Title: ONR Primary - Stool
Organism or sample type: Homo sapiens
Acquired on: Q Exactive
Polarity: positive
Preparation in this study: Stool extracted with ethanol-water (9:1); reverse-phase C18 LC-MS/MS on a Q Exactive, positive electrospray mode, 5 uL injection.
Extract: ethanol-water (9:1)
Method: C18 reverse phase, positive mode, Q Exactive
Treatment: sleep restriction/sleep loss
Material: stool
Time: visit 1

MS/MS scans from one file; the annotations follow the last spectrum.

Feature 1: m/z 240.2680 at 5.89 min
55.055,136 [C4H7+]  57.070,41 [C4H9+]  69.070,161 [C5H9+]  71.086,41 [C5H11+]  83.085,154 [C6H11+]  86.096,101 [C5H12N+]  97.101,89 [C7H13+]  125.000,118  181.026,37  240.268,999 [precursor]
Feature 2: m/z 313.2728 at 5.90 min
55.055,82 [C4H7+]  57.034,207 [C3H5O+]  57.070,711 [C4H9+]  67.055,132 [C5H7+]  69.070,153 [C5H9+]  71.086,553 [C5H11+]  81.070,283 [C6H9+]  83.086,244 [C6H11+]  85.065,24  85.101,327 [C6H13+]  89.060,34  95.085,373 [C7H11+]  97.101,121 [C7H13+]  103.075,30 [C5H11O2+]  109.101,227 [C8H13+]  123.117,46 [C9H15+]  137.132,24  143.106,28  151.148,23  170.151,21  239.237,30 [C16H31O+ (C3H6O2 lost)]  257.248,86 [C16H33O2+ (C3H4O lost)]  299.281,21  303.024,23  313.273,999 [precursor]
Feature 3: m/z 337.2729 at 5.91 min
55.055,274 [C4H7+]  57.034,187 [C3H5O+]  57.070,75 [C4H9+]  67.054,611 [C5H7+]  69.070,498 [C5H9+]  71.086,43 [C5H11+]  79.054,205 [C6H7+]  81.070,823 [C6H9+]  83.049,26  83.086,301 [C6H11+]  91.054,94 [C7H7+]  93.070,232 [C7H9+]  95.085,680 [C7H11+]  97.065,32  97.101,194 [C7H13+]  99.080,29  105.070,90 [C8H9+]  107.086,143 [C8H11+]  109.101,314 [C8H13+]  111.080,72 [C7H11O+]  119.085,128 [C9H11+]  121.101,102 [C9H13+]  123.080,30  123.117,144 [C9H15+]  125.096,39 [C8H13O+]  133.101,148 [C10H13+]  135.117,70 [C10H15+]  137.133,65 [C10H17+]  147.117,81 [C11H15+]  149.132,32  151.148,29  161.133,28  163.147,25  175.147,22  263.236,39 [C18H31O+ (C3H6O2 lost)]  337.274,999 [precursor]
Feature 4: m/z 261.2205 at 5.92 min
55.055,57 [C4H7+]  57.070,52 [C4H9+]  67.054,195 [C5H7+]  69.070,68 [C5H9+]  71.086,65 [C5H11+]  79.054,326 [C6H7+]  81.070,443 [C6H9+]  91.054,96 [C7H7+]  93.070,728 [C7H9+]  95.085,322 [C7H11+]  99.080,85 [C6H11O+]  105.069,213 [C8H9+]  107.086,496 [C8H11+]  109.102,51 [C8H13+]  117.070,66 [C9H9+]  119.085,111 [C9H11+]  121.101,557 [C9H13+]  123.117,46 [C9H15+]  131.085,195 [C10H11+]  133.101,217 [C10H13+]  135.117,377 [C10H15+]  145.101,190 [C11H13+]  147.117,58 [C11H15+]  149.096,76 [C10H13O+]  149.132,369 [C11H17+]  159.117,207 [C12H15+]  161.132,197 [C12H17+]  163.112,53 [C11H15O+ (C7H14 lost)]  163.148,239 [C12H19+ (C6H10O lost)]  173.133,114 [C13H17+ (C5H12O lost)]  187.147,71 [C14H19+ (C4H10O lost)]  201.163,57 [C15H21+ (C3H8O lost)]  243.210,403 [C18H27+ (H2O lost)]  244.215,55  261.221,999 [precursor]
Feature 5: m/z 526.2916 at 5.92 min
55.055,54 [C4H7+]  57.034,66 [C3H5O+]  67.055,273 [C5H7+]  69.070,64 [C5H9+]  79.054,320 [C6H7+]  81.070,254 [C6H9+]  83.049,21  91.054,281 [C7H7+]  93.070,352 [C7H9+]  95.086,202 [C7H11+]  105.070,217 [C8H9+]  107.085,142 [C8H11+]  109.101,52 [C8H13+]  117.070,112 [C9H9+]  119.086,186 [C9H11+]  121.101,74 [C9H13+]  129.070,74 [C10H9+]  131.086,160 [C10H11+]  133.101,114 [C10H13+]  135.116,21  143.085,49 [C11H11+]  145.101,90 [C11H13+]  147.117,47 [C11H15+]  157.101,41 [C12H13+]  159.117,61 [C12H15+]  171.117,44 [C13H15+]  185.132,37  385.273,999 [C25H37O3+]  386.276,121
Feature 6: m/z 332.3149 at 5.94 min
56.050,113 [C3H6N+]  57.070,203 [C4H9+]  58.066,103 [C3H8N+]  60.045,915 [C2H6NO+]  71.086,76 [C5H11+]  74.060,269 [C3H8NO+]  78.003,41  86.060,49 [C4H8NO+]  107.085,54 [C8H11+]  122.081,407 [C4H12NO3+]  147.117,56 [C11H15+]  296.294,229 [C19H38NO+ (2 H2O lost)]  314.305,66 [C19H40NO2+ (H2O lost)]  332.315,999 [precursor]
Feature 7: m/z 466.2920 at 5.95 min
55.055,70 [C4H7+]  69.070,92 [C5H9+]  81.070,117 [C6H9+]  83.086,141 [C6H11+]  88.095,59  93.070,102 [C7H9+]  100.096,56  114.098,65  325.273,999 [C20H37O3+]
Feature 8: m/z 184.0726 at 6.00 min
60.081,124 [C3H10N+]  71.073,25  86.096,616 [C5H12N+ (H3PO4 lost)]  87.100,16  98.984,21  104.107,15  125.000,425 [C2H6O4P+ (C3H9N lost)]  184.073,999 [precursor]

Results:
1 (240.2680): Ion C16H34N+, likely [M+H]+ of C16H33N; structure open.
Structure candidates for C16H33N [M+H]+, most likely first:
2-decyl-6-methylpiperidine, CCCCCCCCCCC1CCCC(C)N1, p=36%
hexadec-7-en-1-amine, CCCCCCCCC=CCCCCCCN, p=9%
not listed, p=55%
2 (313.2728): Ion formula C19H37O3+; adduct and structure open.
3 (337.2729): Ion formula C21H37O3+; adduct and structure open.
4 (261.2205): Ion formula C18H29O+; adduct and structure open.
5 (526.2916): LPE 22:6, C27H44NO7P, [M+H]+; lysophosphatidylethanolamine by its class-specific fragments.
6 (332.3149): Ion formula C19H42NO3+; adduct and structure open.
7 (466.2920): lysophosphatidylethanolamine; LPE 17:1; C22H44NO7P; [M+H]+.
8 (184.0726): Ion formula C5H15NO4P+; adduct and structure open.
